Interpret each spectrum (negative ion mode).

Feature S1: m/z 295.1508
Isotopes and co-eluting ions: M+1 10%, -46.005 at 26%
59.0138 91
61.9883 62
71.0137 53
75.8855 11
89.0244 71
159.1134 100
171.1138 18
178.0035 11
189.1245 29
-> The ion is best explained as C11H23N2O7-. RT = 42 s CE 30.
Peak assignments: 189.1245 C8H17N2O3-; 171.1138 C8H15N2O2-; 159.1134 C7H15N2O2-; 89.0244 C3H5O3-; 71.0137 C3H3O2-; 59.0138 C2H3O2-

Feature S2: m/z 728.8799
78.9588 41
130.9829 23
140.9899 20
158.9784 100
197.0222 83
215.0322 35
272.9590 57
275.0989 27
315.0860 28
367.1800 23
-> Not annotated. RT = 42 s CE 30.

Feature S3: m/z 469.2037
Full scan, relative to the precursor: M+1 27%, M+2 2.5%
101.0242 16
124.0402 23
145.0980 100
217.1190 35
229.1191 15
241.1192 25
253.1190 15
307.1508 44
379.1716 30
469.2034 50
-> Ion formula C18H33N2O12-; adduct and structure open. RT = 42 s CE 30.
Peak assignments: 469.2034 precursor; 379.1716 C15H27N2O9-; 307.1508 C12H23N2O7-; 253.1190 C12H17N2O4-; 241.1192 C11H17N2O4-; 229.1191 C10H17N2O4-; 217.1190 C9H17N2O4-; 145.0980 C6H13N2O2-; 124.0402 C6H6NO2-; 101.0242 C4H5O3-

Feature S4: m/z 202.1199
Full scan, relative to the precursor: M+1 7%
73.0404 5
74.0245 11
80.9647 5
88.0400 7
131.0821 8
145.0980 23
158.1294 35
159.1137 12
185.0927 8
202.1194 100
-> Ion formula C8H16N3O3-; adduct and structure open. Likely class: Carboxylic acids and derivatives. RT = 43 s CE 30.
Peak assignments: 202.1194 precursor; 185.0927 C8H13N2O3-; 159.1137 C7H15N2O2-; 158.1294 C7H16N3O-; 145.0980 C6H13N2O2-; 131.0821 C5H11N2O2-; 88.0400 C3H6NO2-; 74.0245 C2H4NO2-; 73.0404 C2H5N2O-

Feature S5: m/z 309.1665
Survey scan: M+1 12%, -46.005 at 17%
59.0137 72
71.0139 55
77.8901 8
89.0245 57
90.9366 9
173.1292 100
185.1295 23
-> Ion formula C12H25N2O7-; adduct and structure open. Likely class: Organooxygen compounds. RT = 40 s CE 30.
Peak assignments: 185.1295 C9H17N2O2-; 173.1292 C8H17N2O2-; 89.0245 C3H5O3-; 71.0139 C3H3O2-; 59.0137 C2H3O2-

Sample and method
Acquired on: Thermo Scientific Q Exactive Plus
